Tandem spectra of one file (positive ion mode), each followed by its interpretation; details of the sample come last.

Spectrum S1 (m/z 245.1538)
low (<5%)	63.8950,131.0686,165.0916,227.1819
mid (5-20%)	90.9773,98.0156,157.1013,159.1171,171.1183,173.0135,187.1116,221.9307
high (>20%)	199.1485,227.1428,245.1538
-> The ion is C16H21O2+. (p = 0.99). RT = 522 s.
Peaks:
  157.1013 = C12H13+ (loss of C4H8O2)
  159.1171 = C12H15+ (loss of C4H6O2)
  165.0916 = C10H13O2+ (loss of C6H8)
  187.1116 = C13H15O+ (loss of C3H6O)
  199.1485 = C15H19+ (loss of CH2O2)
  227.1428 = C16H19O+ (loss of H2O)
  245.1538 = C16H21O2+ precursor

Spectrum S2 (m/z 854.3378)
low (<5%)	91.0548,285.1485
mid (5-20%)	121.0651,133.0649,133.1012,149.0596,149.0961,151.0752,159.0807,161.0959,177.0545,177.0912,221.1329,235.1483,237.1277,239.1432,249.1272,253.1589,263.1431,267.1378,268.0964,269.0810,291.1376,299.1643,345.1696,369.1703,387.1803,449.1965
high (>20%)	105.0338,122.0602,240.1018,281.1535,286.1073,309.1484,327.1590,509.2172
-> Level 2: Paclitaxel | C47H51NO14 | [M+H]+ | CC(=O)OC1C(=O)C2(C)C(O)CC3OCC3(OC(C)=O)C2C(OC(=O)c2ccccc2)C2(O)CC(OC(=O)C(O)C(N=C(O)c3ccccc3)c3ccccc3)C(C)=C1C2(C)C Alternative with the same formula: Taxol (CC(=O)OC1=C2C(C)C(OC(=O)C(O)C(NC(=O)c3ccccc3)c3ccccc3)CC(O)(C(OC(=O)c3ccccc3)C3C4(OC(C)=O)COC4CC(O)C3(C)C1=O)C2(C)C). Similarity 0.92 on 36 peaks. RT = 565 s.
Peaks:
  91.0548 = C7H7+
  105.0338 = C7H5O+
  121.0651 = C8H9O+
  122.0602 = C7H8NO+
  133.0649 = C9H9O+
  133.1012 = C10H13+
  149.0596 = C9H9O2+
  149.0961 = C10H13O+
  151.0752 = C9H11O2+
  159.0807 = C11H11O+
  161.0959 = C11H13O+
  177.0545 = C10H9O3+
  177.0912 = C11H13O2+
  221.1329 = C17H17+
  235.1483 = C18H19+
  237.1277 = C17H17O+
  239.1432 = C17H19O+
  240.1018 = C15H14NO2+
  249.1272 = C18H17O+
  253.1589 = C18H21O+
  263.1431 = C19H19O+
  267.1378 = C18H19O2+
  268.0964 = C16H14NO3+
  281.1535 = C19H21O2+
  286.1073 = C16H16NO4+
  291.1376 = C20H19O2+
  299.1643 = C19H23O3+
  309.1484 = C20H21O3+
  327.1590 = C20H23O4+
  387.1803 = C22H27O6+
  509.2172 = C29H33O8+

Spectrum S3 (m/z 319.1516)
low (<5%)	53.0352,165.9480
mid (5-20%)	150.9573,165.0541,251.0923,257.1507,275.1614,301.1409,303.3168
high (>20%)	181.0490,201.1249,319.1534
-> Ion C16H24NaO5+, likely [M+Na]+ of C16H24O5; structure open. (p = 0.97). RT = 427 s.
Peaks:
  165.0541 = C9H9O3+
  181.0490 = C9H9O4+
  201.1249 = C12H18NaO+
  257.1507 = C15H22NaO2+ (loss of CH2O3)
  275.1614 = C15H24NaO3+ (loss of CO2)
  301.1409 = C16H22NaO4+ (loss of H2O)
  319.1534 = C16H24NaO5+ precursor

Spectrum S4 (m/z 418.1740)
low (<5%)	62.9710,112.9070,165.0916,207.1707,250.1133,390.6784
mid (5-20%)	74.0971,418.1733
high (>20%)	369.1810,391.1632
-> Ion C22H25N3NaO4+, likely [M+Na]+ of C22H25N3O4; structure open. (p = 0.97). RT = 533 s.
Peaks:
  74.0971 = C4H12N+
  369.1810 = C21H25N2O4+ (loss of CNNa)
  391.1632 = C21H24N2NaO4+ (loss of HCN)
  418.1733 = C22H25N3NaO4+ precursor

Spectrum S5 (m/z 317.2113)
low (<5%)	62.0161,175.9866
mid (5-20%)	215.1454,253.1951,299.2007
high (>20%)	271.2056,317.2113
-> The ion is C20H29O3+. (p = 1.00). RT = 511 s.
Peaks:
  253.1951 = C19H25+ (loss of CH2O2 + H2O)
  271.2056 = C19H27O+ (loss of CH2O2)
  299.2007 = C20H27O2+ (loss of H2O)
  317.2113 = C20H29O3+ precursor

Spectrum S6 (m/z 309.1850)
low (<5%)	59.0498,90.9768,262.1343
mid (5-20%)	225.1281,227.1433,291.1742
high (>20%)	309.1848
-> The ion is C21H25O2+. (p = 0.96). RT = 484 s.
Structure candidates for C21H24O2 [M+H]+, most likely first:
  Gestrinone, C#CC1(O)CCC2C3=C(C=CC21CC)C1=C(CC3)CC(=O)CC1 (0.11)
  other (0.89)
Peaks:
  59.0498 = C3H7O+
  225.1281 = C16H17O+ (loss of C5H8O)
  227.1433 = C16H19O+ (loss of C5H6O)
  291.1742 = C21H23O+ (loss of H2O)
  309.1848 = C21H25O2+ precursor

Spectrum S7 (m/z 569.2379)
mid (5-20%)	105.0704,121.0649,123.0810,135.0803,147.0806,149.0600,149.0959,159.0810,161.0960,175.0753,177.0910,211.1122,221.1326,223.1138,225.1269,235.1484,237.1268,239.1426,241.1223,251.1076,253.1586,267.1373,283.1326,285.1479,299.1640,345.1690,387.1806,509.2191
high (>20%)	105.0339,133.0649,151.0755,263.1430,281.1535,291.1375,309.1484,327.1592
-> The ion is C31H37O10+. Likely class: Prenol lipids. (p = 1.00). RT = 565 s.
Peaks:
  105.0339 = C7H5O+
  105.0704 = C8H9+
  121.0649 = C8H9O+
  123.0810 = C8H11O+
  133.0649 = C9H9O+
  135.0803 = C9H11O+
  147.0806 = C10H11O+
  149.0600 = C9H9O2+
  149.0959 = C10H13O+
  151.0755 = C9H11O2+
  159.0810 = C11H11O+
  161.0960 = C11H13O+
  175.0753 = C11H11O2+
  177.0910 = C11H13O2+
  211.1122 = C15H15O+
  221.1326 = C17H17+
  225.1269 = C16H17O+
  235.1484 = C18H19+
  237.1268 = C17H17O+
  239.1426 = C17H19O+
  241.1223 = C16H17O2+
  251.1076 = C17H15O2+
  253.1586 = C18H21O+
  263.1430 = C19H19O+
  267.1373 = C18H19O2+
  281.1535 = C19H21O2+
  283.1326 = C18H19O3+
  285.1479 = C18H21O3+
  291.1375 = C20H19O2+
  299.1640 = C19H23O3+
  309.1484 = C20H21O3+
  327.1592 = C20H23O4+
  345.1690 = C20H25O5+
  387.1806 = C22H27O6+

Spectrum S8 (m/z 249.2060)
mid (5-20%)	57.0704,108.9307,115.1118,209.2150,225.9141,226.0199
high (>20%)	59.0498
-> Ion C13H29O4+, likely [M+H]+ of C13H28O4; structure open. Likely class: Organooxygen compounds. (p = 0.97). RT = 431 s.
Structure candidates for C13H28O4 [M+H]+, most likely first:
  Tri(propylene glycol) butyl ether, CCCCOCC(C)OCC(C)OCC(C)O (0.11)
  2-[2-(2-butoxypropoxy)propoxy]propan-1-ol, CCCCOC(C)COC(C)COC(C)CO (0.04)
  3-[3-(3-butoxypropoxy)propoxy]propan-1-ol, CCCCOCCCOCCCOCCCO (0.03)
  other (0.82)
Peaks:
  57.0704 = C4H9+
  59.0498 = C3H7O+
  115.1118 = C7H15O+

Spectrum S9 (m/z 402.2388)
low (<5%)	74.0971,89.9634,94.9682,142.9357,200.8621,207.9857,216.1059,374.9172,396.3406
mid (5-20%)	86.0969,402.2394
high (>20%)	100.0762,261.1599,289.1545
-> The ion is C22H32N3O4+. May be an in-source fragment. (p = 0.98). RT = 459 s.
Peaks:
  86.0969 = C5H12N+
  100.0762 = C5H10NO+
  261.1599 = C15H21N2O2+
  289.1545 = C16H21N2O3+
  402.2394 = C22H32N3O4+ precursor

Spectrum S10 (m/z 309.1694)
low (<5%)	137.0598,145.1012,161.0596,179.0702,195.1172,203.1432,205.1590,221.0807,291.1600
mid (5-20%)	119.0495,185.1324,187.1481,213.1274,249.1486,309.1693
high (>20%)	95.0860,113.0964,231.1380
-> Tentative composition C17H25O5+. (p = 0.78). RT = 554 s.
Peaks:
  95.0860 = C7H11+
  113.0964 = C7H13O+
  119.0495 = C8H7O+
  145.1012 = C11H13+
  161.0596 = C10H9O2+
  185.1324 = C14H17+
  187.1481 = C14H19+
  203.1432 = C14H19O+
  213.1274 = C15H17O+ (loss of C2H8O4)
  231.1380 = C15H19O2+ (loss of C2H6O3)
  249.1486 = C15H21O3+ (loss of C2H4O2)
  309.1693 = C17H25O5+ precursor

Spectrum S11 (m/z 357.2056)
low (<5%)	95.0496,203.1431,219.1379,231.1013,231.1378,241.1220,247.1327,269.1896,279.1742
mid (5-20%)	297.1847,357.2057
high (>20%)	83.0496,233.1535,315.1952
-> The ion is C22H29O4+. (p = 1.00). RT = 553 s.
Peaks:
  83.0496 = C5H7O+
  95.0496 = C6H7O+
  233.1535 = C15H21O2+
  297.1847 = C20H25O2+ (loss of C2H4O2)
  315.1952 = C20H27O3+ (loss of C2H2O)
  357.2057 = C22H29O4+ precursor

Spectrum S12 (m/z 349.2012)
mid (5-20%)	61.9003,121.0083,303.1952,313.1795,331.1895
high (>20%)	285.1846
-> Ion C20H29O5+, likely [M+H]+ of C20H28O5; structure open. (p = 0.94). RT = 483 s.
Peaks:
  285.1846 = C19H25O2+ (loss of CH2O2 + H2O)
  303.1952 = C19H27O3+ (loss of CH2O2)
  313.1795 = C20H25O3+ (loss of 2 H2O)

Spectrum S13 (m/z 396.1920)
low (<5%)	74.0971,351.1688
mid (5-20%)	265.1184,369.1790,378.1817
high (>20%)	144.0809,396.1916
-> Ion C22H26N3O4+, likely [M+H]+ of C22H25N3O4; structure open. (p = 0.72). RT = 533 s.
Peaks:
  144.0809 = C10H10N+
  265.1184 = C13H17N2O4+
  378.1817 = C22H24N3O3+ (loss of H2O)
  396.1916 = C22H26N3O4+ precursor

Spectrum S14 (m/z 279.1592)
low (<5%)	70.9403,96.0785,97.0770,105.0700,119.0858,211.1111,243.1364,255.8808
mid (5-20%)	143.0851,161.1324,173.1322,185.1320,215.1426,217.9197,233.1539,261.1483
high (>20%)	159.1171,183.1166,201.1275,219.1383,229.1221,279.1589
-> Ion C16H23O4+, likely [M+H]+ of C16H22O4; structure open. (p = 0.85). RT = 425 s.
Peaks:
  105.0700 = C8H9+
  119.0858 = C9H11+
  143.0851 = C11H11+
  159.1171 = C12H15+
  161.1324 = C12H17+
  173.1322 = C13H17+
  183.1166 = C14H15+ (loss of C2H8O4)
  185.1320 = C14H17+ (loss of C2H6O4)
  201.1275 = C14H17O+ (loss of C2H6O3)
  211.1111 = C15H15O+ (loss of CH8O3)
  215.1426 = C15H19O+ (loss of CH2O2 + H2O)
  219.1383 = C14H19O2+ (loss of C2H4O2)
  229.1221 = C15H17O2+ (loss of CH6O2)
  233.1539 = C15H21O2+ (loss of CH2O2)
  261.1483 = C16H21O3+ (loss of H2O)
  279.1589 = C16H23O4+ precursor

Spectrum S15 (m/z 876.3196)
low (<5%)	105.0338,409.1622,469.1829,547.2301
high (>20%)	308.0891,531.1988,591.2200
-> C47H51NO14, [M+Na]+: Paclitaxel or an isomer (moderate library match). C1(OC(C)=O)C(=O)C2(C)C(O)CC3OCC3(OC(C)=O)C2C(OC(=O)c2ccccc2)C2(O)CC(OC(=O)C(O)C(N=C(O)c3ccccc3)c3ccccc3)C(C)=C1C2(C)C Could also be Taxol (CC(=O)OC1=C2C(C)C(OC(=O)C(O)C(NC(=O)c3ccccc3)c3ccccc3)CC(O)(C(OC(=O)c3ccccc3)C3C4(OC(C)=O)COC4CC(O)C3(C)C1=O)C2(C)C). Compound class: Lipids and lipid-like molecules / Prenol lipids. RT = 565 s.
Peaks:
  105.0338 = C7H5O+
  308.0891 = C16H15NNaO4+
  409.1622 = C22H26NaO6+
  531.1988 = C29H32NaO8+
  547.2301 = C30H36NaO8+
  591.2200 = C31H36NaO10+

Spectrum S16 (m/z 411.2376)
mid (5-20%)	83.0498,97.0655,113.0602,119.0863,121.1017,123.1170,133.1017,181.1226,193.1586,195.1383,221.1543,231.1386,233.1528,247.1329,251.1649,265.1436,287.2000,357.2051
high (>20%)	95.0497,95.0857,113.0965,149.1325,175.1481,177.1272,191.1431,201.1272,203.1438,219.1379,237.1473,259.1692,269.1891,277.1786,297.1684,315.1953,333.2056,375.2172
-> The ion is C22H35O7+. Likely class: Prenol lipids. (p = 1.00). RT = 554 s.
Peaks:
  83.0498 = C5H7O+
  95.0497 = C6H7O+
  95.0857 = C7H11+
  97.0655 = C6H9O+
  113.0602 = C6H9O2+
  113.0965 = C7H13O+
  119.0863 = C9H11+
  121.1017 = C9H13+
  123.1170 = C9H15+
  133.1017 = C10H13+
  149.1325 = C11H17+
  175.1481 = C13H19+
  177.1272 = C12H17O+
  181.1226 = C11H17O2+
  191.1431 = C13H19O+
  193.1586 = C13H21O+
  195.1383 = C12H19O2+
  201.1272 = C14H17O+
  203.1438 = C14H19O+
  219.1379 = C14H19O2+
  221.1543 = C14H21O2+
  231.1386 = C15H19O2+
  247.1329 = C15H19O3+
  251.1649 = C15H23O3+
  259.1692 = C17H23O2+
  265.1436 = C15H21O4+
  287.2000 = C19H27O2+
  315.1953 = C20H27O3+ (loss of C2H8O4)
  333.2056 = C20H29O4+ (loss of C2H6O3)
  375.2172 = C22H31O5+ (loss of 2 H2O)

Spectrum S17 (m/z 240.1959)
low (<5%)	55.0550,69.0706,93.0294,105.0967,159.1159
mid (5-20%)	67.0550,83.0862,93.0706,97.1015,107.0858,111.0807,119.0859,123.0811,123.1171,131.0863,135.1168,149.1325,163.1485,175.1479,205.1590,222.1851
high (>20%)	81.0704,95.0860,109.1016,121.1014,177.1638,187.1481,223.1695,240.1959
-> The ion is C14H26NO2+. (p = 0.99). RT = 475 s.
Peaks:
  55.0550 = C4H7+
  67.0550 = C5H7+
  81.0704 = C6H9+
  83.0862 = C6H11+
  93.0706 = C7H9+
  95.0860 = C7H11+
  97.1015 = C7H13+
  107.0858 = C8H11+
  109.1016 = C8H13+
  111.0807 = C7H11O+
  119.0859 = C9H11+
  121.1014 = C9H13+
  123.0811 = C8H11O+
  123.1171 = C9H15+
  131.0863 = C10H11+
  135.1168 = C10H15+
  149.1325 = C11H17+ (loss of C3H9NO2)
  163.1485 = C12H19+ (loss of C2H7NO2)
  175.1479 = C13H19+ (loss of CH7NO2)
  177.1638 = C13H21+ (loss of CH5NO2)
  187.1481 = C14H19+ (loss of 2 H2O + NH3)
  205.1590 = C14H21O+ (loss of H2O + NH3)
  222.1851 = C14H24NO+ (loss of H2O)
  223.1695 = C14H23O2+ (loss of NH3)
  240.1959 = C14H26NO2+ precursor

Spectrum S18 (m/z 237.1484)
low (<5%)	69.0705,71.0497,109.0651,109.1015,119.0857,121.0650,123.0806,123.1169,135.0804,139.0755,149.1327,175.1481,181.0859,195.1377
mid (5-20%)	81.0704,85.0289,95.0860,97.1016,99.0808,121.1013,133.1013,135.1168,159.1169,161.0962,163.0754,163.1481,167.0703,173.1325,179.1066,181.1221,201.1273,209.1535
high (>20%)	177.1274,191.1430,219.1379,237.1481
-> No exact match. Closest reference: Terrecyclic Acid, C=C1C(=O)CC2C3CCC(C(=O)O)C12CC3(C)C ([M+H]+ 249.1485), shifted by -12.0000 (-C). Formula C14H20O3, [M+H]+. The link is tentative. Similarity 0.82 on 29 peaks. Co-elutes with S16, which gives this ion as a fragment: possibly formed in the source. RT = 553 s.
Peaks:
  81.0704 = C6H9+
  95.0860 = C7H11+
  109.0651 = C7H9O+
  109.1015 = C8H13+
  119.0857 = C9H11+
  121.0650 = C8H9O+
  121.1013 = C9H13+
  123.0806 = C8H11O+
  123.1169 = C9H15+
  133.1013 = C10H13+
  135.0804 = C9H11O+
  135.1168 = C10H15+
  139.0755 = C8H11O2+ (loss of C6H10O)
  149.1327 = C11H17+ (loss of C3H4O3)
  159.1169 = C12H15+ (loss of C2H6O3)
  161.0962 = C11H13O+ (loss of C3H8O2)
  163.0754 = C10H11O2+ (loss of C4H10O)
  163.1481 = C12H19+ (loss of C2H2O3)
  167.0703 = C9H11O3+ (loss of C5H10)
  173.1325 = C13H17+ (loss of CH2O2 + H2O)
  175.1481 = C13H19+ (loss of CH2O3)
  177.1274 = C12H17O+ (loss of C2H4O2)
  181.0859 = C10H13O3+ (loss of C4H8)
  191.1430 = C13H19O+ (loss of CH2O2)
  195.1377 = C12H19O2+ (loss of C2H2O)
  201.1273 = C14H17O+ (loss of 2 H2O)
  209.1535 = C13H21O2+ (loss of CO)
  219.1379 = C14H19O2+ (loss of H2O)
  237.1481 = C14H21O3+ precursor

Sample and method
Instrument: Q Exactive HF
Preparation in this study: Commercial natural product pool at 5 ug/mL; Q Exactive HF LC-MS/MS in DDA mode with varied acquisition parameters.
Sample metadata: material: commercial natural products pool; dose: 5 ug/mL; method: DDA, NCE 20
Data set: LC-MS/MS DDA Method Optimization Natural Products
